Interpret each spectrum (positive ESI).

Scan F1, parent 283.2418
strong (>30%): 283.2419 [C21H31+ precursor]
medium (5-30%): 81.0702 [C6H9+] 95.0854 [C7H11+] 105.0702 [C8H9+] 119.0852 [C9H11+] 121.1012 [C9H13+] 135.1165 [C10H15+] 147.1168 [C11H15+] 159.1163 [C12H15+] 173.1332 [C13H17+] 187.1484 [C14H19+ (C7H12 lost)] 201.1640 [C15H21+ (C6H10 lost)]
weak (<5%): 91.9109 109.1011 [C8H13+]
-> Ion formula C21H31+; adduct and structure open. Retention 4.5 min.
Structure candidates for C21H34O2 [M+H-2H2O]+, most likely first: C=CC1CCC2C3C(O)CC4CC(O)CCC4(C)C3CCC12C (15%); C=CC1CCC2C3CCC4CC(O)CCC4(C)C3CC(O)C12C (9%); not listed (76%)

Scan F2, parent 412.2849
strong (>30%): 76.0395 [C2H6NO2+] 158.0812 [C7H12NO3+] 209.1324 [C16H17+] 213.1634 [C16H21+] 227.1434 [C16H19O+] 319.2416 [C24H31+ (C2H7NO3 lost)] 337.2522 [C24H33O+ (C2H5NO2 lost)] 412.2847 [C26H38NO3+ precursor]
medium (5-30%): 107.0855 [C8H11+] 159.1169 [C12H15+] 199.1479 [C15H19+] 211.1480 [C16H19+] 225.1640 [C17H21+] 227.1788 [C17H23+]
-> Ion formula C26H38NO3+; adduct and structure open. Class: Steroids and steroid derivatives. Retention 4.5 min.

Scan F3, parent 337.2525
strong (>30%): 209.1328 [C16H17+] 227.1427 [C16H19O+] 319.2428 [C24H31+ (H2O lost)] 337.2518 [C24H33O+ precursor]
medium (5-30%): 143.0853 [C11H11+]
weak (<5%): 149.1461 155.1836 173.2117 227.1803 [C17H23+]
-> Tentative composition C24H33O+. Retention 4.5 min.

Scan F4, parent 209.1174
strong (>30%): 139.0389 [C7H7O3+ (C5H10 lost)] 153.0546 [C8H9O3+ (C4H8 lost)] 209.1169 [C12H17O3+ precursor]
medium (5-30%): 57.0703 [C4H9+] 84.9596 135.0440 [C8H7O2+ (C4H10O lost)]
weak (<5%): 91.9092 102.9702 107.0856 121.0285 143.9964 149.0597 [C9H9O2+ (C3H8O lost)] 154.0576 191.1059
-> Ion formula C12H17O3+; adduct and structure open. Retention 4.5 min.

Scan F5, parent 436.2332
strong (>30%): 117.0546 [C5H9O3+] 135.0804 [C9H11O+] 209.1174 [C12H17O3+]
medium (5-30%): 173.0963 [C12H13O+] 251.1279 [C14H19O4+]
weak (<5%): 57.0340 103.1256 108.0992 115.1211 122.1638 191.1065 [C12H15O2+] 238.2804 272.7179
-> Ion C23H34NO7+, likely [M+NH4]+ of C23H30O7; structure open. Class: Benzene and substituted derivatives. Retention 4.6 min.
Structure candidates for C23H30O7 [M+NH4]+, most likely first: CC(=O)OCC(O)COc1ccc(C(C)(C)c2ccc(OCC(O)CO)cc2)cc1 (in silico) (20%); CC(=O)OC(CO)COc1ccc(C(C)(C)c2ccc(OCC(O)CO)cc2)cc1 (in silico) (4%); not listed (76%)

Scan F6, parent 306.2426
strong (>30%): 306.2422 [C19H32NO2+ precursor]
medium (5-30%): 288.2316 [C19H30NO+ (H2O lost)]
weak (<5%): 167.9932 190.1234 261.1001 279.9454 290.9139
-> Ion formula C19H32NO2+; adduct and structure open. Retention 4.6 min.

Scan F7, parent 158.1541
strong (>30%): 102.0914 [C5H12NO+ (C4H8 lost)] 158.1540 [C9H20NO+ precursor]
medium (5-30%): 57.0703 [C4H9+] 88.0759 [C4H10NO+ (C5H10 lost)]
weak (<5%): 71.0858 [C5H11+ (C4H9NO lost)] 74.0603 [C3H8NO+ (C6H12 lost)] 103.0945 116.1073 117.9594 135.9700
-> Ion C9H20NO+, likely [M+H]+ of C9H19NO; structure open. Retention 4.6 min.

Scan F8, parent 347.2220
strong (>30%): 165.0911 [C10H13O2+] 203.1067 [C13H15O2+]
medium (5-30%): 81.0699 [C6H9+] 93.0699 [C7H9+] 149.0961 [C10H13O+] 175.1121 [C12H15O+] 177.0911 [C11H13O2+] 191.1063 [C12H15O2+] 199.1115 [C14H15O+] 205.1221 [C13H17O2+] 217.1229 [C14H17O2+] 311.2004 [C21H27O2+ (2 H2O lost)] 329.2107 [C21H29O3+ (H2O lost)] 347.2216 [C21H31O4+ precursor]
-> Ion C21H31O4+, likely [M+H]+ of C21H30O4; structure open. Retention 4.7 min.
Structure candidates for C21H30O4 [M+H]+, most likely first: Cc1c(C)c2c(c(C)c1O)C=CC(C)(CCCC(C)CCC(=O)O)O2 (in silico) (13%); not listed (87%)

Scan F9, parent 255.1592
strong (>30%): 195.1378 [C12H19O2+ (C2H4O2 lost)]
medium (5-30%): 109.1014 [C8H13+] 139.0752 [C8H11O2+] 149.1325 [C11H17+] 151.1482 [C11H19+] 167.1431 [C11H19O+ (C3H4O3 lost)]
weak (<5%): 57.0703 [C4H9+] 84.9599 95.0854 125.0960 137.0958 176.9383 232.9282 255.1592 [C14H23O4+ precursor]
-> Ion C14H23O4+, likely [M+H]+ of C14H22O4; structure open. Retention 4.8 min.

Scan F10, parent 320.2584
strong (>30%): 302.2477 [C20H32NO+ (H2O lost)] 320.2577 [C20H34NO2+ precursor]
weak (<5%): 65.0550 78.0144 84.0359 91.9131 249.7590 274.2531 [C19H32N+ (CH2O2 lost)]
-> Ion formula C20H34NO2+; adduct and structure open. Retention 4.8 min.

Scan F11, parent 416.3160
strong (>30%): 76.0395 [C2H6NO2+] 323.2725 [C24H35+ (C2H7NO3 lost)]
medium (5-30%): 81.0702 [C6H9+] 85.0648 [C5H9O+] 95.0856 [C7H11+] 107.0852 [C8H11+] 135.1167 [C10H15+] 149.1322 [C11H17+] 161.1320 [C12H17+] 173.1320 [C13H17+] 213.1631 [C16H21+] 215.1791 [C16H23+] 341.2851 [C24H37O+ (C2H5NO2 lost)] 416.3165 [C26H42NO3+ precursor]
-> Ion formula C26H42NO3+; adduct and structure open. Class: Steroids and steroid derivatives. Retention 4.8 min.

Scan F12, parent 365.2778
strong (>30%): 126.0525 [C4H9NNaO2+] 240.2318 [C15H30NO+] 262.2136 [C15H29NNaO+] 307.2718 [C17H36N2NaO+ (C2H2O2 lost)] 365.2772 [C19H38N2NaO3+ precursor]
medium (5-30%): 69.0449 [C3H5N2+] 301.1324 308.2729 319.1433
weak (<5%): 116.8353 262.0134 270.7237 283.1205 319.6896
-> Lauramidopropyl betaine, CCCCCCCCCCCC(=O)NCCC[N+](C)(C)CC(=O)[O-] or a close isomer (C19H38N2O3, [M+Na]+). Class: Carboxylic acids and derivatives. Retention 4.9 min.
Structure candidates for C19H38N2O3 [M+Na]+, most likely first: Lauramidopropyl betaine, CCCCCCCCCCCC(=O)NCCC[N+](C)(C)CC(=O)[O-] (92%); not listed (8%)

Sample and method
Species: Homo sapiens
Mass spectrometer: Q Exactive
Preparation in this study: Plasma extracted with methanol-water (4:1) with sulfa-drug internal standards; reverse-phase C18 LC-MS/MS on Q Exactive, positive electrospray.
Run details: material: blood plasma; extract: methanol-water (4:1); clinical group: sleep deprivation; method: C18 positive mode Q Exactive; sampling clock time: 11:15; time: Visit2
Project: ONR Primary - Human-Plasma
Keywords: GNPS, metabolomics, sleep, humans
MassIVE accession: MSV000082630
